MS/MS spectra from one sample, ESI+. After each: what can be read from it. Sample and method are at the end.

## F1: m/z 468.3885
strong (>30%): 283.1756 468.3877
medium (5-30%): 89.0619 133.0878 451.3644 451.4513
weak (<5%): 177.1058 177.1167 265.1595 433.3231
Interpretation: The ion is C24H54NO7+. Class: Organooxygen compounds. It comes off at 2.4 min.
Assigned peaks: 283.1756: C12H27O7+; 451.3644: C24H51O7+ loss of NH3; 468.3877: C24H54NO7+ (precursor)

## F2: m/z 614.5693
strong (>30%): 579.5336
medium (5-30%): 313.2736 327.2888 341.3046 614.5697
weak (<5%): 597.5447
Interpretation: DG 34:0, C37H72O5, [M+NH4]+; diacylglycerol by its class-specific fragments. It comes off at 8.4 min.
Assigned peaks: 313.2736: C19H37O3+; 327.2888: C20H39O3+; 341.3046: C21H41O3+; 579.5336: C37H71O4+ loss of H2O + NH3; 614.5697: C37H76NO5+ (precursor)

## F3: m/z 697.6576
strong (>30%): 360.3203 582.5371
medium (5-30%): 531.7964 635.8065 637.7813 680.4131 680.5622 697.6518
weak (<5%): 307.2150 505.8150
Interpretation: Lipid FA 22:1 amide (C22H43NO, [2M+Na]+); chains and positions are not fixed. This ion alone may not settle the call. It comes off at 4.5 min.
Assigned peaks: 360.3203: C22H43NNaO+; 697.6518: C44H86N2NaO2+ (precursor)

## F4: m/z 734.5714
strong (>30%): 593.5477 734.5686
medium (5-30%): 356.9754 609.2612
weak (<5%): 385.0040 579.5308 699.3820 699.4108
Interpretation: phosphatidylethanolamine; PE 35:0; C40H80NO8P; [M+H]+. Only the total of carbons and double bonds is known. It comes off at 7.5 min.
Assigned peaks: 593.5477: C38H73O4+; 734.5686: C40H81NO8P+ (precursor)

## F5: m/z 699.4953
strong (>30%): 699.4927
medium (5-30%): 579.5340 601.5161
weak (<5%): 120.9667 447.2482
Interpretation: Ion C37H73NaO8P+, likely [M+Na]+ of C37H73O8P; structure open. Class: Glycerophospholipids. It comes off at 6.8 min.
Assigned peaks: 579.5340: C35H72NaO4+; 601.5161: C37H70NaO4+ loss of H3PO4; 699.4927: C37H73NaO8P+ (precursor)

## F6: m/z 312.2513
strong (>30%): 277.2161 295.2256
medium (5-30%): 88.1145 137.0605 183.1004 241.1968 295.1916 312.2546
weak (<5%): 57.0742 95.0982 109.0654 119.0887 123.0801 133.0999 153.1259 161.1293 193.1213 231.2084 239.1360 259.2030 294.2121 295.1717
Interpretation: The ion is C18H34NO3+. It comes off at 7.9 min.
Assigned peaks: 109.0654: C7H9O+; 137.0605: C8H9O2+; 183.1004: C10H15O3+; 277.2161: C18H29O2+ loss of H2O + NH3; 295.2256: C18H31O3+ loss of NH3; 312.2546: C18H34NO3+ (precursor)
Structure candidates for C18H30O3 [M+NH4]+, most likely first: 6-(5-octylfuran-2-yl)hexanoic acid, CCCCCCCCc1ccc(CCCCCC(=O)O)o1: 0.18; 8-(5-hexylfuran-2-yl)octanoic acid, CCCCCCc1ccc(CCCCCCCC(=O)O)o1: 0.03; not listed: 0.79

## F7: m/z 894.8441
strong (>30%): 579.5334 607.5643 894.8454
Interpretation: Ion C56H112NO6+, likely [M+NH4]+ of C56H108O6; structure open. Class: Glycerolipids. It comes off at 11.1 min.
Assigned peaks: 579.5334: C37H71O4+; 607.5643: C39H75O4+; 894.8454: C56H112NO6+ (precursor)

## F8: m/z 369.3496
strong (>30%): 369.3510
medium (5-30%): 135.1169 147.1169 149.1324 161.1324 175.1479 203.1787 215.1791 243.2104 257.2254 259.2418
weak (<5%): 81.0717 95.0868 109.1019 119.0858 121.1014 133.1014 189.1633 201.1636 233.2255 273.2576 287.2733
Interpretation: The ion is C27H45+. Class: Steroids and steroid derivatives. It comes off at 11.0 min.
Assigned peaks: 109.1019: C8H13+; 119.0858: C9H11+; 121.1014: C9H13+; 133.1014: C10H13+; 135.1169: C10H15+; 147.1169: C11H15+; 149.1324: C11H17+; 161.1324: C12H17+; 175.1479: C13H19+; 189.1633: C14H21+; 201.1636: C15H21+; 203.1787: C15H23+; 215.1791: C16H23+; 233.2255: C17H29+; 243.2104: C18H27+; 257.2254: C19H29+; 259.2418: C19H31+; 273.2576: C20H33+ loss of C7H12; 287.2733: C21H35+ loss of C6H10; 369.3510: C27H45+ (precursor)

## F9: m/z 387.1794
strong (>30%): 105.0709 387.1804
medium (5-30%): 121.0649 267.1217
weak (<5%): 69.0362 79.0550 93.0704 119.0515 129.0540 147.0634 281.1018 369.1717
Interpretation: Ion C22H27O6+, likely [M+H]+ of C22H26O6; structure open. It comes off at 0.6 min.
Assigned peaks: 105.0709: C8H9+; 121.0649: C8H9O+; 267.1217: C14H19O5+; 281.1018: C14H17O6+; 387.1804: C22H27O6+ (precursor)
Structure candidates for C22H26O6 [M+H]+, most likely first: Cc1ccc(C2OC3COC(c4ccc(C)cc4)OC3C(C(O)CO)O2)cc1: 0.51; Cc1ccc(C2OCC(C3OC(c4ccc(C)cc4)OC3C(O)CO)O2)cc1: 0.05; Cc1ccc(C2OCC(C(O)C(O)C3COC(c4ccc(C)cc4)O3)O2)cc1: 0.04; not listed: 0.40

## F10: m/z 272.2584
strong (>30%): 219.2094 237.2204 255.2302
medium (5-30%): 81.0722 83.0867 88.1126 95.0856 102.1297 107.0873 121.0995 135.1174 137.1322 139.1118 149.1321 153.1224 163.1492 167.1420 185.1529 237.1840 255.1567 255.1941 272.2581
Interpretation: The ion is C16H34NO2+. It comes off at 4.4 min.
Assigned peaks: 95.0856: C7H11+; 135.1174: C10H15+; 137.1322: C10H17+; 139.1118: C9H15O+; 149.1321: C11H17+; 185.1529: C11H21O2+ loss of C5H13N; 219.2094: C16H27+ loss of 2 H2O + NH3; 237.2204: C16H29O+ loss of H2O + NH3; 255.2302: C16H31O2+ loss of NH3; 272.2581: C16H34NO2+ (precursor)

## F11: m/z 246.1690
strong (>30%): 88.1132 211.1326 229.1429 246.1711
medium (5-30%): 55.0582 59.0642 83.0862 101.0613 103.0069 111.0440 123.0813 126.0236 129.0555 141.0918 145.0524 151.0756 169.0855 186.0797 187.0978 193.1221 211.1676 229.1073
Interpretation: The ion is best explained as C12H24NO4+. It comes off at 18.5 min.
Assigned peaks: 83.0862: C6H11+; 88.1132: C5H14N+; 111.0440: C6H7O2+; 123.0813: C8H11O+; 129.0555: C6H9O3+; 141.0918: C8H13O2+; 151.0756: C9H11O2+ loss of C3H13NO2; 169.0855: C9H13O3+ loss of C3H11NO; 193.1221: C12H17O2+ loss of 2 H2O + NH3; 211.1326: C12H19O3+ loss of H2O + NH3; 229.1429: C12H21O4+ loss of NH3; 246.1711: C12H24NO4+ (precursor)

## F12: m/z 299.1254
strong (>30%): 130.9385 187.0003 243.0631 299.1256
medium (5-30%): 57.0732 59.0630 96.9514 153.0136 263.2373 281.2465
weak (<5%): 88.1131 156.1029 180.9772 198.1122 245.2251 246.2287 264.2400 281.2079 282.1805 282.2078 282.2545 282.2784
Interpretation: Ion C12H28O2PS2+, likely [M+H]+ of C12H27O2PS2; structure open. It comes off at 8.3 min.
Assigned peaks: 96.9514: H2O2PS+; 130.9385: H4O2PS2+; 153.0136: C4H10O2PS+; 187.0003: C4H12O2PS2+; 243.0631: C8H20O2PS2+ loss of C4H8; 299.1256: C12H28O2PS2+ (precursor)
Structure candidates for C12H27O2PS2 [M+H]+, most likely first: 1-bis(butylsulfanyl)phosphoryloxybutane, CCCCOP(=O)(SCCCC)SCCCC: 0.08; CC(C)COP(=O)(SCC(C)C)SCC(C)C: 0.08; 2-bis(butan-2-ylsulfanyl)phosphoryloxybutane, CCC(C)OP(=O)(SC(C)CC)SC(C)CC: 0.03; not listed: 0.81

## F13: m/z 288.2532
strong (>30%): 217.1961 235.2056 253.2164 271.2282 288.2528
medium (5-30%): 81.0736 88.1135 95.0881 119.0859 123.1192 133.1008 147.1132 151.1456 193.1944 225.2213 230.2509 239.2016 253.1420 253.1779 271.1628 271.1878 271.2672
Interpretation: Ion C16H34NO3+, likely [M+NH4]+ of C16H30O3; structure open. It comes off at 1.2 min.
Assigned peaks: 119.0859: C9H11+; 133.1008: C10H13+; 193.1944: C14H25+ loss of C2H9NO3; 217.1961: C16H25+ loss of H9NO3; 225.2213: C15H29O+ loss of CH5NO2; 235.2056: C16H27O+ loss of 2 H2O + NH3; 239.2016: C15H27O2+ loss of CH7NO; 253.2164: C16H29O2+ loss of H2O + NH3; 271.2282: C16H31O3+ loss of NH3; 288.2528: C16H34NO3+ (precursor)

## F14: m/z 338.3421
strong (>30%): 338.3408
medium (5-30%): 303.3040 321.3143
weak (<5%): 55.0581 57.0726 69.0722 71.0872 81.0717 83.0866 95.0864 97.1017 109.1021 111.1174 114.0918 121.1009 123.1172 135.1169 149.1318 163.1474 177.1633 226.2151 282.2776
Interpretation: The ion is C22H44NO+. Class: Fatty Acyls. It comes off at 4.4 min.
Assigned peaks: 83.0866: C6H11+; 95.0864: C7H11+; 97.1017: C7H13+; 109.1021: C8H13+; 111.1174: C8H15+; 114.0918: C6H12NO+; 121.1009: C9H13+; 123.1172: C9H15+; 135.1169: C10H15+; 149.1318: C11H17+; 163.1474: C12H19+; 177.1633: C13H21+; 226.2151: C14H28NO+; 282.2776: C18H36NO+ loss of C4H8; 303.3040: C22H39+ loss of H2O + NH3; 321.3143: C22H41O+ loss of NH3; 338.3408: C22H44NO+ (precursor)

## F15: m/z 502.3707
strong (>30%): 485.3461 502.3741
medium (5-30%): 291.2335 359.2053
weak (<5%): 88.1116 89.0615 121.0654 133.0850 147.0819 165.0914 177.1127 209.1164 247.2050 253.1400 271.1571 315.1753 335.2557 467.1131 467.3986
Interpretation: Ion C27H52NO7+, likely [M+NH4]+ of C27H48O7; structure open. Class: Benzene and substituted derivatives. It comes off at 1.5 min.
Assigned peaks: 121.0654: C8H9O+; 165.0914: C10H13O2+; 209.1164: C12H17O3+; 247.2050: C17H27O+; 359.2053: C18H31O7+; 485.3461: C27H49O7+ loss of NH3; 502.3741: C27H52NO7+ (precursor)
Structure candidates for C27H48O7 [M+NH4]+, most likely first: CCCCCCC(C)(C)c1ccc(OCCOCCOCCOCCOCCOCCO)cc1: 0.13; CCCCCCCCCc1ccc(OCCOCCOCCOCCOCCOCCO)cc1: 0.12; not listed: 0.75

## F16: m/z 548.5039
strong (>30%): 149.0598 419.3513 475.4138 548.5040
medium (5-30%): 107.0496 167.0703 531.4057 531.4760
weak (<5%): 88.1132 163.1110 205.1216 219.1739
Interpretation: The ion is C35H66NO3+. Class: Fatty Acyls. It comes off at 15.8 min.
Assigned peaks: 107.0496: C7H7O+; 149.0598: C9H9O2+; 163.1110: C11H15O+; 167.0703: C9H11O3+; 419.3513: C27H47O3+; 475.4138: C31H55O3+ loss of C4H11N; 531.4760: C35H63O3+ loss of NH3; 548.5040: C35H66NO3+ (precursor)

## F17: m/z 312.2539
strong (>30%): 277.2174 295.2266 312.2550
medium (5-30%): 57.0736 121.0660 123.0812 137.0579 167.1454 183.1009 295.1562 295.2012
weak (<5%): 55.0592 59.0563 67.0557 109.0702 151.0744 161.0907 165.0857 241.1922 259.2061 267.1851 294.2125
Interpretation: The ion is C18H34NO3+. It comes off at 1.3 min.
Assigned peaks: 123.0812: C8H11O+; 151.0744: C9H11O2+; 183.1009: C10H15O3+; 259.2061: C18H27O+ loss of 2 H2O + NH3; 277.2174: C18H29O2+ loss of H2O + NH3; 295.2266: C18H31O3+ loss of NH3; 312.2550: C18H34NO3+ (precursor)
Structure candidates for C18H30O3 [M+NH4]+, most likely first: 6-(5-octylfuran-2-yl)hexanoic acid, CCCCCCCCc1ccc(CCCCCC(=O)O)o1: 0.18; 8-(5-hexylfuran-2-yl)octanoic acid, CCCCCCc1ccc(CCCCCCCC(=O)O)o1: 0.03; not listed: 0.79

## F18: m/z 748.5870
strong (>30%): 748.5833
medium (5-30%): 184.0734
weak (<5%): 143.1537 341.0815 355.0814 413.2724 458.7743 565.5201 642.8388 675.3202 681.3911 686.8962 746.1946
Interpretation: [M+H]+ of PC 33:0, C41H82NO8P (rule-based lipid annotation). Sum composition; the individual chains are not resolved. It comes off at 6.9 min.
Assigned peaks: 184.0734: C5H15NO4P+; 565.5201: C36H69O4+; 748.5833: C41H83NO8P+ (precursor)

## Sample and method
Run type: standard
Material: standard lipid mix
Dataset: Metabolomics Workbench ST000819 - GNPS - Looking for changes in lipid levels with knock out of ACADM (shACADM) (part II)
Accession: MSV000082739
